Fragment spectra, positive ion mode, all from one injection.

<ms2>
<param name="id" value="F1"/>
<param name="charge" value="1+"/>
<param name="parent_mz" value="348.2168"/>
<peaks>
<p mz="52.9451" intensity="2"/>
<p mz="58.0656" intensity="4"/>
<p mz="79.9114" intensity="3"/>
<p mz="91.0544" intensity="15" ann="C7H7+"/>
<p mz="95.0857" intensity="5" ann="C7H11+"/>
<p mz="109.1012" intensity="23" ann="C8H13+"/>
<p mz="143.0850" intensity="4"/>
<p mz="149.1329" intensity="3"/>
<p mz="189.0911" intensity="12" ann="C12H13O2+"/>
<p mz="192.2190" intensity="3"/>
<p mz="203.1069" intensity="60" ann="C13H15O2+"/>
<p mz="215.1076" intensity="4"/>
<p mz="239.1798" intensity="7" ann="C18H23+"/>
<p mz="256.2623" intensity="6"/>
<p mz="267.1753" intensity="4"/>
<p mz="267.8991" intensity="3"/>
<p mz="285.1846" intensity="100" ann="C19H25O2+ loss of CH5NO2"/>
<p mz="286.1884" intensity="11"/>
<p mz="348.2210" intensity="11" ann="C20H30NO4+ precursor"/>
</peaks>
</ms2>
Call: The ion is C20H30NO4+. Estimated probability 1.00. Retention time: 5.2 min.

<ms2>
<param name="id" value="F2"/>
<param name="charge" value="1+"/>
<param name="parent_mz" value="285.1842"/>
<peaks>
<p mz="67.0547" intensity="4"/>
<p mz="81.0701" intensity="4" ann="C6H9+"/>
<p mz="91.9102" intensity="3"/>
<p mz="95.0857" intensity="19" ann="C7H11+"/>
<p mz="109.1013" intensity="51" ann="C8H13+"/>
<p mz="117.0699" intensity="4" ann="C9H9+"/>
<p mz="119.0855" intensity="3"/>
<p mz="121.1012" intensity="12" ann="C9H13+"/>
<p mz="131.0856" intensity="100" ann="C10H11+"/>
<p mz="133.1012" intensity="67" ann="C10H13+"/>
<p mz="143.0856" intensity="17" ann="C11H11+"/>
<p mz="145.1012" intensity="8" ann="C11H13+"/>
<p mz="157.1015" intensity="19" ann="C12H13+"/>
<p mz="163.0756" intensity="22" ann="C10H11O2+"/>
<p mz="169.1013" intensity="4" ann="C13H13+"/>
<p mz="171.1170" intensity="3"/>
<p mz="183.1171" intensity="12" ann="C14H15+"/>
<p mz="189.0904" intensity="11" ann="C12H13O2+ loss of C7H12"/>
<p mz="203.1067" intensity="16" ann="C13H15O2+ loss of C6H10"/>
<p mz="215.1066" intensity="8" ann="C14H15O2+ loss of C5H10"/>
<p mz="239.1799" intensity="31" ann="C18H23+ loss of CH2O2"/>
<p mz="285.1848" intensity="87" ann="C19H25O2+ precursor"/>
</peaks>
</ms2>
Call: The ion is C19H25O2+. Estimated probability 1.00. Retention time: 5.2 min.

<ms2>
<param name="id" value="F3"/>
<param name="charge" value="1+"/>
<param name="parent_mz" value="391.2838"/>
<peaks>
<p mz="81.0701" intensity="15" ann="C6H9+"/>
<p mz="95.0856" intensity="9" ann="C7H11+"/>
<p mz="105.0699" intensity="23" ann="C8H9+"/>
<p mz="107.0855" intensity="10" ann="C8H11+"/>
<p mz="121.1012" intensity="8" ann="C9H13+"/>
<p mz="131.0855" intensity="10" ann="C10H11+"/>
<p mz="133.1012" intensity="21" ann="C10H13+"/>
<p mz="135.1168" intensity="9" ann="C10H15+"/>
<p mz="145.1012" intensity="16" ann="C11H13+"/>
<p mz="147.1168" intensity="13" ann="C11H15+"/>
<p mz="159.1169" intensity="57" ann="C12H15+"/>
<p mz="161.1325" intensity="15" ann="C12H17+"/>
<p mz="173.1326" intensity="13" ann="C13H17+"/>
<p mz="185.1324" intensity="7" ann="C14H17+"/>
<p mz="199.1480" intensity="13" ann="C15H19+"/>
<p mz="213.1638" intensity="10" ann="C16H21+"/>
<p mz="319.2421" intensity="8" ann="C24H31+ loss of H8O4"/>
<p mz="337.2523" intensity="19" ann="C24H33O+ loss of 3 H2O"/>
<p mz="355.2632" intensity="100" ann="C24H35O2+ loss of 2 H2O"/>
<p mz="356.2665" intensity="15"/>
<p mz="373.2738" intensity="46" ann="C24H37O3+ loss of H2O"/>
<p mz="391.2844" intensity="7" ann="C24H39O4+ precursor"/>
</peaks>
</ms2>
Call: The ion is C24H39O4+. Estimated probability 1.00. Retention time: 5.2 min.

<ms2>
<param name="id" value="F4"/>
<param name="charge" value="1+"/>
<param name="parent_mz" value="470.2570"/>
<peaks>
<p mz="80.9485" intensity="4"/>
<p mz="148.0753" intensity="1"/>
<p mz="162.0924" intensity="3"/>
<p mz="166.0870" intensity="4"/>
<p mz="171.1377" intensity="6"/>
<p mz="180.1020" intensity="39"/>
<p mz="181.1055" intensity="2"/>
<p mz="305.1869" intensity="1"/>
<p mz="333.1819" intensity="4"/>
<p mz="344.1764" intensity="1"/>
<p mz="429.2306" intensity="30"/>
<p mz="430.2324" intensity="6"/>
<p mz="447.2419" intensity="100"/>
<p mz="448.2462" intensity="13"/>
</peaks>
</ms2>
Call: Unassigned. Retention time: 5.3 min.

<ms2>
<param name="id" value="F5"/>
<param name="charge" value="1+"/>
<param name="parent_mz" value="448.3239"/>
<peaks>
<p mz="75.0266" intensity="100" ann="C3H7S+"/>
<p mz="81.0700" intensity="8" ann="C6H9+"/>
<p mz="92.0529" intensity="27" ann="C3H10NS+"/>
<p mz="107.0855" intensity="6" ann="C8H11+"/>
<p mz="119.0856" intensity="4" ann="C9H11+"/>
<p mz="121.1010" intensity="5" ann="C9H13+"/>
<p mz="133.1012" intensity="6" ann="C10H13+"/>
<p mz="135.1170" intensity="7" ann="C10H15+"/>
<p mz="147.1169" intensity="7" ann="C11H15+"/>
<p mz="149.1325" intensity="5" ann="C11H17+"/>
<p mz="159.1171" intensity="5" ann="C12H15+"/>
<p mz="161.1326" intensity="12" ann="C12H17+"/>
<p mz="174.0946" intensity="10" ann="C8H16NOS+"/>
<p mz="175.1481" intensity="9" ann="C13H19+"/>
<p mz="177.1277" intensity="5" ann="C12H17O+"/>
<p mz="201.1637" intensity="8" ann="C15H21+"/>
<p mz="215.1799" intensity="5" ann="C16H23+"/>
<p mz="321.2576" intensity="10" ann="C24H33+"/>
<p mz="339.2684" intensity="15" ann="C24H35O+"/>
<p mz="430.3139" intensity="46" ann="C27H44NOS+ loss of H2O"/>
<p mz="431.3172" intensity="8"/>
<p mz="448.3238" intensity="16" ann="C27H46NO2S+ precursor"/>
</peaks>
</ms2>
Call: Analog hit: Met-HDCA | CSCCC(NC(=O)CCC(C)C1CCC2C3CC(O)C4CC(O)CCC4(C)C3CCC12C)C(=O)O | [M+H-H2O]+ | delta -58.0055 | -C2H2O2. That gives C27H46NO2S+. The link is tentative. Retention time: 5.3 min.

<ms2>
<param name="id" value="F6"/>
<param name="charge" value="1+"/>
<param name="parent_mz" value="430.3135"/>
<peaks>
<p mz="75.0266" intensity="100" ann="C3H7S+"/>
<p mz="81.0699" intensity="14" ann="C6H9+"/>
<p mz="92.0529" intensity="32" ann="C3H10NS+"/>
<p mz="93.0699" intensity="9" ann="C7H9+"/>
<p mz="95.0857" intensity="8" ann="C7H11+"/>
<p mz="105.0700" intensity="7" ann="C8H9+"/>
<p mz="107.0856" intensity="11" ann="C8H11+"/>
<p mz="119.0857" intensity="9" ann="C9H11+"/>
<p mz="121.1014" intensity="9" ann="C9H13+"/>
<p mz="133.1014" intensity="7" ann="C10H13+"/>
<p mz="135.1169" intensity="8" ann="C10H15+"/>
<p mz="145.1015" intensity="7" ann="C11H13+"/>
<p mz="147.1165" intensity="6" ann="C11H15+"/>
<p mz="159.1169" intensity="8" ann="C12H15+"/>
<p mz="161.1325" intensity="14" ann="C12H17+"/>
<p mz="174.0947" intensity="11" ann="C8H16NOS+"/>
<p mz="175.1483" intensity="7" ann="C13H19+"/>
<p mz="201.1642" intensity="11" ann="C15H21+"/>
<p mz="215.1792" intensity="7" ann="C16H23+"/>
<p mz="321.2584" intensity="8" ann="C24H33+"/>
<p mz="339.2674" intensity="12" ann="C24H35O+ loss of C3H9NS"/>
<p mz="430.3142" intensity="39" ann="C27H44NOS+ precursor"/>
</peaks>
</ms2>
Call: Best ion formula, uncertain: C27H44NOS+. Estimated probability 0.81. Retention time: 5.3 min.

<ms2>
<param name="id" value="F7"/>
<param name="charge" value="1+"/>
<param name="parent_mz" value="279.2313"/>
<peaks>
<p mz="67.0546" intensity="56" ann="C5H7+"/>
<p mz="69.0701" intensity="18" ann="C5H9+"/>
<p mz="79.0547" intensity="8" ann="C6H7+"/>
<p mz="80.9483" intensity="7"/>
<p mz="81.0701" intensity="84" ann="C6H9+"/>
<p mz="93.0699" intensity="27" ann="C7H9+"/>
<p mz="95.0855" intensity="97" ann="C7H11+"/>
<p mz="97.0650" intensity="7" ann="C6H9O+"/>
<p mz="107.0855" intensity="21" ann="C8H11+"/>
<p mz="109.1012" intensity="58" ann="C8H13+"/>
<p mz="119.0854" intensity="10" ann="C9H11+"/>
<p mz="121.1013" intensity="37" ann="C9H13+"/>
<p mz="123.1170" intensity="27" ann="C9H15+"/>
<p mz="133.1017" intensity="10" ann="C10H13+"/>
<p mz="135.1169" intensity="7" ann="C10H15+"/>
<p mz="137.1328" intensity="9" ann="C10H17+"/>
<p mz="145.1017" intensity="7" ann="C11H13+"/>
<p mz="147.1172" intensity="8" ann="C11H15+"/>
<p mz="149.1324" intensity="10" ann="C11H17+"/>
<p mz="161.1324" intensity="9" ann="C12H17+"/>
<p mz="261.2217" intensity="41" ann="C18H29O+ loss of H2O"/>
<p mz="279.2328" intensity="100" ann="C18H31O2+ precursor"/>
</peaks>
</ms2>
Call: The ion is C18H31O2+. Estimated probability 1.00. Retention time: 5.3 min.

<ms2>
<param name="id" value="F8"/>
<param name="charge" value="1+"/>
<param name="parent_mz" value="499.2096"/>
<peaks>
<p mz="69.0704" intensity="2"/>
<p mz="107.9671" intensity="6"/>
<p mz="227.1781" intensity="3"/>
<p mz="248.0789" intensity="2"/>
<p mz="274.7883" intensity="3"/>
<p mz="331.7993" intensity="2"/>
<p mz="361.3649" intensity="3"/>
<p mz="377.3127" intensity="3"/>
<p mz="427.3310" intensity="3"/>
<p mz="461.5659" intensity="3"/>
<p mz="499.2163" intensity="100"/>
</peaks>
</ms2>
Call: No annotation. Retention time: 5.4 min.

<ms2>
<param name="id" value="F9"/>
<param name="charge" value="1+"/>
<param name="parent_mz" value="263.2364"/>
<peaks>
<p mz="57.0704" intensity="19" ann="C4H9+"/>
<p mz="67.0545" intensity="27" ann="C5H7+"/>
<p mz="69.0703" intensity="13" ann="C5H9+"/>
<p mz="81.0702" intensity="58" ann="C6H9+"/>
<p mz="83.0858" intensity="12" ann="C6H11+"/>
<p mz="93.0700" intensity="17" ann="C7H9+"/>
<p mz="95.0856" intensity="62" ann="C7H11+"/>
<p mz="107.0853" intensity="18" ann="C8H11+"/>
<p mz="109.1013" intensity="40" ann="C8H13+"/>
<p mz="119.0857" intensity="14" ann="C9H11+"/>
<p mz="121.1014" intensity="24" ann="C9H13+"/>
<p mz="123.1168" intensity="20" ann="C9H15+"/>
<p mz="133.1014" intensity="22" ann="C10H13+"/>
<p mz="135.1169" intensity="17" ann="C10H15+"/>
<p mz="137.1328" intensity="12" ann="C10H17+"/>
<p mz="147.1168" intensity="16" ann="C11H15+"/>
<p mz="149.1325" intensity="12" ann="C11H17+"/>
<p mz="161.1327" intensity="20" ann="C12H17+"/>
<p mz="163.1484" intensity="13" ann="C12H19+"/>
<p mz="175.1481" intensity="14" ann="C13H19+ loss of C5H12O"/>
<p mz="245.2265" intensity="52" ann="C18H29+ loss of H2O"/>
<p mz="263.2370" intensity="100" ann="C18H31O+ precursor"/>
</peaks>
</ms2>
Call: The ion is C18H31O+. Estimated probability 1.00. Retention time: 5.4 min.

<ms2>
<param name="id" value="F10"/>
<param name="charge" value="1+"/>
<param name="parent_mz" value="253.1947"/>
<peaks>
<p mz="67.0546" intensity="2" ann="C5H7+"/>
<p mz="81.0702" intensity="3" ann="C6H9+"/>
<p mz="95.0856" intensity="6" ann="C7H11+"/>
<p mz="98.9848" intensity="2"/>
<p mz="105.0704" intensity="2" ann="C8H9+"/>
<p mz="117.0702" intensity="6" ann="C9H9+"/>
<p mz="133.1011" intensity="2" ann="C10H13+"/>
<p mz="141.0700" intensity="8" ann="C11H9+"/>
<p mz="155.0857" intensity="17" ann="C12H11+ loss of C7H14"/>
<p mz="157.1012" intensity="2" ann="C12H13+ loss of C7H12"/>
<p mz="159.1171" intensity="14" ann="C12H15+ loss of C7H10"/>
<p mz="169.1008" intensity="12" ann="C13H13+ loss of C6H12"/>
<p mz="171.1167" intensity="3" ann="C13H15+ loss of C6H10"/>
<p mz="173.1327" intensity="9" ann="C13H17+ loss of C6H8"/>
<p mz="183.1166" intensity="13" ann="C14H15+ loss of C5H10"/>
<p mz="185.1324" intensity="2" ann="C14H17+ loss of C5H8"/>
<p mz="197.1318" intensity="14" ann="C15H17+ loss of C4H8"/>
<p mz="203.2593" intensity="2"/>
<p mz="210.1405" intensity="3" ann="C16H18+•"/>
<p mz="211.1485" intensity="20" ann="C16H19+ loss of C3H6"/>
<p mz="212.1517" intensity="2"/>
<p mz="253.1953" intensity="100" ann="C19H25+ precursor"/>
</peaks>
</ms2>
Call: The ion is C19H25+. Possibly formed in the source. Estimated probability 1.00. Retention time: 5.4 min.

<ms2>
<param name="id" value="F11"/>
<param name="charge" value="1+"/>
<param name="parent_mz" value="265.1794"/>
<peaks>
<p mz="67.0548" intensity="8" ann="C5H7+"/>
<p mz="79.0548" intensity="7" ann="C6H7+"/>
<p mz="81.0705" intensity="28" ann="C6H9+"/>
<p mz="91.9131" intensity="7"/>
<p mz="93.0704" intensity="25" ann="C7H9+"/>
<p mz="95.0857" intensity="12" ann="C7H11+"/>
<p mz="97.0652" intensity="27" ann="C6H9O+"/>
<p mz="105.0702" intensity="8" ann="C8H9+"/>
<p mz="119.0857" intensity="11" ann="C9H11+"/>
<p mz="121.1019" intensity="26" ann="C9H13+"/>
<p mz="131.0860" intensity="14" ann="C10H11+"/>
<p mz="133.1019" intensity="7" ann="C10H13+"/>
<p mz="135.0808" intensity="6" ann="C9H11O+"/>
<p mz="135.1173" intensity="7" ann="C10H15+"/>
<p mz="145.1020" intensity="10" ann="C11H13+"/>
<p mz="149.0963" intensity="7" ann="C10H13O+"/>
<p mz="169.1006" intensity="7" ann="C13H13+ loss of C3H12O3"/>
<p mz="187.1484" intensity="12" ann="C14H19+ loss of C2H6O3"/>
<p mz="201.1643" intensity="7" ann="C15H21+ loss of CH2O2 + H2O"/>
<p mz="211.1488" intensity="26" ann="C16H19+ loss of 3 H2O"/>
<p mz="229.1579" intensity="7" ann="C16H21O+ loss of 2 H2O"/>
<p mz="265.1788" intensity="100" ann="C16H25O3+ precursor"/>
</peaks>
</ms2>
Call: The ion is C16H25O3+. Estimated probability 1.00. Retention time: 5.4 min.

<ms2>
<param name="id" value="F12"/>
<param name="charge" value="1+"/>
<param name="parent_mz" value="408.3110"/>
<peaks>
<p mz="81.0703" intensity="7"/>
<p mz="95.0856" intensity="6"/>
<p mz="107.0856" intensity="7" ann="C8H11+"/>
<p mz="109.1014" intensity="6" ann="C8H13+"/>
<p mz="145.1015" intensity="28"/>
<p mz="147.1170" intensity="7"/>
<p mz="149.1327" intensity="12"/>
<p mz="159.1170" intensity="7"/>
<p mz="161.1327" intensity="6"/>
<p mz="199.1482" intensity="8"/>
<p mz="201.1639" intensity="7"/>
<p mz="213.1639" intensity="6"/>
<p mz="215.1788" intensity="9"/>
<p mz="309.2575" intensity="100" ann="C23H33+ loss of CH9NO4"/>
<p mz="310.2610" intensity="12"/>
<p mz="319.2417" intensity="9"/>
<p mz="337.2527" intensity="29" ann="C24H33O+ loss of H9NO3"/>
<p mz="355.2636" intensity="75" ann="C24H35O2+ loss of 2 H2O + NH3"/>
<p mz="356.2704" intensity="9"/>
<p mz="373.2741" intensity="79" ann="C24H37O3+ loss of H2O + NH3"/>
<p mz="374.2800" intensity="11"/>
<p mz="391.2859" intensity="16" ann="C24H39O4+ loss of NH3"/>
</peaks>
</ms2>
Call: Level 3: C24H38O4 | [M+NH4]+ | 12-Ketolithocholic acid or isomer | CC(CCC(=O)O)C1CCC2C3CCC4CC(O)CCC4(C)C3CC(=O)C12C. Retention time: 5.4 min.

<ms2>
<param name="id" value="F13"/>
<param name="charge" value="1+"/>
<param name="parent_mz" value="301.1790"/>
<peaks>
<p mz="69.0702" intensity="35" ann="C5H9+"/>
<p mz="95.0857" intensity="7" ann="C7H11+"/>
<p mz="97.0653" intensity="8" ann="C6H9O+"/>
<p mz="107.0857" intensity="7" ann="C8H11+"/>
<p mz="109.1013" intensity="62" ann="C8H13+"/>
<p mz="115.0752" intensity="6" ann="C6H11O2+"/>
<p mz="131.0859" intensity="67" ann="C10H11+"/>
<p mz="133.0653" intensity="6" ann="C9H9O+"/>
<p mz="133.1017" intensity="11" ann="C10H13+"/>
<p mz="145.1017" intensity="6" ann="C11H13+"/>
<p mz="147.0804" intensity="5" ann="C10H11O+"/>
<p mz="147.1177" intensity="6" ann="C11H15+"/>
<p mz="157.1012" intensity="6" ann="C12H13+"/>
<p mz="159.0808" intensity="7" ann="C11H11O+"/>
<p mz="171.1173" intensity="5" ann="C13H15+"/>
<p mz="247.1524" intensity="5"/>
<p mz="255.1755" intensity="50" ann="C18H23O+ loss of CH2O2"/>
<p mz="255.2107" intensity="22"/>
<p mz="260.7773" intensity="6"/>
<p mz="283.2071" intensity="6"/>
<p mz="290.3551" intensity="5"/>
<p mz="301.1806" intensity="100" ann="C19H25O3+ precursor"/>
</peaks>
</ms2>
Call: Likely formula C19H24O3 ([M+H]+, ion C19H25O3+). Estimated probability 0.91. Retention time: 5.4 min.
Ranked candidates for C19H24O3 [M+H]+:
Angustanoic acid G, CC(=O)c1ccc2c(c1)CCC1C(C)(C(=O)O)CCCC21C (0.49)
not listed (0.51)

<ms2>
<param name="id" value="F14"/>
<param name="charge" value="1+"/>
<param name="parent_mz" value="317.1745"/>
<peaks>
<p mz="81.0699" intensity="5" ann="C6H9+"/>
<p mz="95.0858" intensity="4"/>
<p mz="109.1017" intensity="4"/>
<p mz="123.1167" intensity="3"/>
<p mz="133.1010" intensity="4"/>
<p mz="149.0961" intensity="4" ann="C10H13O+"/>
<p mz="163.1114" intensity="3"/>
<p mz="165.0912" intensity="100" ann="C10H13O2+"/>
<p mz="166.0939" intensity="6"/>
<p mz="177.0912" intensity="5" ann="C11H13O2+"/>
<p mz="187.1115" intensity="6" ann="C13H15O+"/>
<p mz="203.1068" intensity="7" ann="C13H15O2+"/>
<p mz="205.1214" intensity="3"/>
<p mz="207.1019" intensity="3"/>
<p mz="217.1234" intensity="4" ann="C14H17O2+"/>
<p mz="225.1272" intensity="4"/>
<p mz="243.1387" intensity="15" ann="C16H19O2+ loss of C3H6O2"/>
<p mz="253.1930" intensity="3"/>
<p mz="261.1487" intensity="4"/>
<p mz="271.2065" intensity="11"/>
<p mz="299.1657" intensity="3"/>
<p mz="317.1759" intensity="6" ann="C19H25O4+ precursor"/>
</peaks>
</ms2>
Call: The ion is C19H25O4+. Class: Benzopyrans. Estimated probability 1.00. Retention time: 5.5 min.
Ranked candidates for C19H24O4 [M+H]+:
CC(=CC=CC1(C)CCc2c(C)c(O)c(C)c(C)c2O1)C(=O)O (in silico) (0.14)
not listed (0.86)

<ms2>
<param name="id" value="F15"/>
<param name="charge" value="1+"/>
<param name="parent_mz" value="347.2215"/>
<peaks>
<p mz="80.9482" intensity="6"/>
<p mz="85.0652" intensity="20" ann="C5H9O+"/>
<p mz="93.0702" intensity="7" ann="C7H9+"/>
<p mz="95.0861" intensity="9" ann="C7H11+"/>
<p mz="107.0857" intensity="7" ann="C8H11+"/>
<p mz="149.0970" intensity="19" ann="C10H13O+"/>
<p mz="159.1175" intensity="10" ann="C12H15+"/>
<p mz="165.0912" intensity="100" ann="C10H13O2+"/>
<p mz="175.1112" intensity="6" ann="C12H15O+"/>
<p mz="177.0919" intensity="9" ann="C11H13O2+"/>
<p mz="177.1284" intensity="8" ann="C12H17O+"/>
<p mz="187.1117" intensity="6" ann="C13H15O+"/>
<p mz="189.0911" intensity="6" ann="C12H13O2+"/>
<p mz="191.1070" intensity="9" ann="C12H15O2+"/>
<p mz="199.1121" intensity="7" ann="C14H15O+"/>
<p mz="203.1069" intensity="59" ann="C13H15O2+"/>
<p mz="205.1230" intensity="10" ann="C13H17O2+"/>
<p mz="217.1227" intensity="7" ann="C14H17O2+"/>
<p mz="269.1899" intensity="7" ann="C19H25O+ loss of C2H6O3"/>
<p mz="311.2016" intensity="17" ann="C21H27O2+ loss of 2 H2O"/>
<p mz="329.2105" intensity="33" ann="C21H29O3+ loss of H2O"/>
<p mz="347.2215" intensity="56" ann="C21H31O4+ precursor"/>
</peaks>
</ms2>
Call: Likely formula C21H30O4 ([M+H]+, ion C21H31O4+). Estimated probability 0.93. Retention time: 5.5 min.
Ranked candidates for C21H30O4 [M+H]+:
Cc1c(C)c2c(c(C)c1O)C=CC(C)(CCCC(C)CCC(=O)O)O2 (in silico) (0.13)
not listed (0.87)

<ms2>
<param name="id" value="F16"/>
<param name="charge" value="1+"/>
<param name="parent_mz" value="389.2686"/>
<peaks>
<p mz="107.0857" intensity="7" ann="C8H11+"/>
<p mz="109.1014" intensity="6" ann="C8H13+"/>
<p mz="119.0858" intensity="8" ann="C9H11+"/>
<p mz="133.1012" intensity="8" ann="C10H13+"/>
<p mz="145.1011" intensity="23" ann="C11H13+"/>
<p mz="147.1168" intensity="57" ann="C11H15+"/>
<p mz="157.1014" intensity="7" ann="C12H13+"/>
<p mz="159.1170" intensity="9" ann="C12H15+"/>
<p mz="161.1325" intensity="9" ann="C12H17+"/>
<p mz="165.1272" intensity="7" ann="C11H17O+"/>
<p mz="185.1323" intensity="6" ann="C14H17+"/>
<p mz="199.1482" intensity="11" ann="C15H19+"/>
<p mz="211.1488" intensity="9" ann="C16H19+"/>
<p mz="213.1635" intensity="10" ann="C16H21+"/>
<p mz="307.2418" intensity="15" ann="C23H31+ loss of CH6O4"/>
<p mz="325.2527" intensity="100" ann="C23H33O+ loss of CH2O2 + H2O"/>
<p mz="326.2558" intensity="11"/>
<p mz="335.2373" intensity="15" ann="C24H31O+ loss of 3 H2O"/>
<p mz="353.2475" intensity="30" ann="C24H33O2+ loss of 2 H2O"/>
<p mz="371.2583" intensity="50" ann="C24H35O3+ loss of H2O"/>
<p mz="372.2622" intensity="8"/>
<p mz="389.2712" intensity="9" ann="C24H37O4+ precursor"/>
</peaks>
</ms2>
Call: The ion is C24H37O4+. Estimated probability 1.00. Retention time: 5.5 min.

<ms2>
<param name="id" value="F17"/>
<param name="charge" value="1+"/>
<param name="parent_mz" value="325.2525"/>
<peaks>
<p mz="81.0701" intensity="5" ann="C6H9+"/>
<p mz="95.0855" intensity="5" ann="C7H11+"/>
<p mz="105.0698" intensity="6" ann="C8H9+"/>
<p mz="107.0855" intensity="8" ann="C8H11+"/>
<p mz="109.1011" intensity="6" ann="C8H13+"/>
<p mz="119.0855" intensity="6" ann="C9H11+"/>
<p mz="121.1012" intensity="4" ann="C9H13+"/>
<p mz="145.1012" intensity="31" ann="C11H13+"/>
<p mz="147.1169" intensity="79" ann="C11H15+"/>
<p mz="148.1203" intensity="4"/>
<p mz="159.1173" intensity="9" ann="C12H15+"/>
<p mz="161.1327" intensity="10" ann="C12H17+"/>
<p mz="165.1275" intensity="9" ann="C11H17O+"/>
<p mz="197.1327" intensity="8" ann="C15H17+"/>
<p mz="199.1484" intensity="7" ann="C15H19+"/>
<p mz="211.1475" intensity="6" ann="C16H19+"/>
<p mz="213.1638" intensity="10" ann="C16H21+"/>
<p mz="215.1791" intensity="11" ann="C16H23+"/>
<p mz="255.2102" intensity="8" ann="C19H27+ loss of C4H6O"/>
<p mz="307.2417" intensity="24" ann="C23H31+ loss of H2O"/>
<p mz="308.2437" intensity="4"/>
<p mz="325.2519" intensity="100" ann="C23H33O+ precursor"/>
</peaks>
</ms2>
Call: The ion is C23H33O+. Estimated probability 0.99. Retention time: 5.5 min.

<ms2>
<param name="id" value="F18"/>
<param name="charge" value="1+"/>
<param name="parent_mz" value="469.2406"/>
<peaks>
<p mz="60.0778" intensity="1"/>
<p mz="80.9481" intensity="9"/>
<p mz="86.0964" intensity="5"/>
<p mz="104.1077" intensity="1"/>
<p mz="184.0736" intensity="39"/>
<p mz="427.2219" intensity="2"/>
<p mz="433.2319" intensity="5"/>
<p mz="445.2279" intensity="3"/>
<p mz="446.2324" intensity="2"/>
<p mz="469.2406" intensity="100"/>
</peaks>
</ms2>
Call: No confident match or formula. Retention time: 5.5 min.

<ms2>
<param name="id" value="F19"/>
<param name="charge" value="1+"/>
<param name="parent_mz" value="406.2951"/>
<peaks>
<p mz="145.1014" intensity="8" ann="C11H13+"/>
<p mz="147.1172" intensity="37" ann="C11H15+"/>
<p mz="211.1483" intensity="6" ann="C16H19+"/>
<p mz="325.2520" intensity="61" ann="C23H33O+ loss of CH7NO3"/>
<p mz="326.2518" intensity="6"/>
<p mz="353.2488" intensity="33" ann="C24H33O2+ loss of 2 H2O + NH3"/>
<p mz="371.2588" intensity="100" ann="C24H35O3+ loss of H2O + NH3"/>
<p mz="372.2617" intensity="9"/>
<p mz="389.2672" intensity="25"/>
</peaks>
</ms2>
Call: The ion is C24H40NO4+. Estimated probability 1.00. Retention time: 5.5 min.

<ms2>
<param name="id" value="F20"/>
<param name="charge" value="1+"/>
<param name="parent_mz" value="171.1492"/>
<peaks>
<p mz="55.0547" intensity="2"/>
<p mz="56.0061" intensity="2"/>
<p mz="72.0447" intensity="51" ann="C3H6NO+ loss of C6H13N"/>
<p mz="72.9376" intensity="3"/>
<p mz="83.0857" intensity="14" ann="C6H11+ loss of C3H8N2O"/>
<p mz="88.9527" intensity="22"/>
<p mz="89.0710" intensity="68" ann="C3H9N2O+ loss of C6H10"/>
<p mz="89.9400" intensity="5"/>
<p mz="91.9120" intensity="2"/>
<p mz="100.1124" intensity="3"/>
<p mz="106.9425" intensity="2"/>
<p mz="106.9631" intensity="4"/>
<p mz="107.9505" intensity="4"/>
<p mz="125.9607" intensity="7"/>
<p mz="129.9585" intensity="4"/>
<p mz="130.9666" intensity="17"/>
<p mz="143.0491" intensity="2"/>
<p mz="143.0857" intensity="5"/>
<p mz="147.9696" intensity="4"/>
<p mz="148.9773" intensity="42"/>
<p mz="156.0939" intensity="2"/>
<p mz="171.1494" intensity="100" ann="C9H19N2O+ precursor"/>
</peaks>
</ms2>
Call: The ion is C9H19N2O+. Estimated probability 0.96. Retention time: 5.5 min.
Ranked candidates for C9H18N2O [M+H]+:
3-Cyclohexyl-1,1-dimethylurea, CN(C)C(=O)NC1CCCCC1 (0.38)
not listed (0.62)

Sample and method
Organism or sample type: Rattus norvegicus
Instrument: Q Exactive
Preparation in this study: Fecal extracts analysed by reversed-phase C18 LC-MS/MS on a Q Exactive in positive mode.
Treatment: control diet
Material: feces
Setting: chronic disruption of rhythms
Study: ONR Primary - Rat - fecal
Accession: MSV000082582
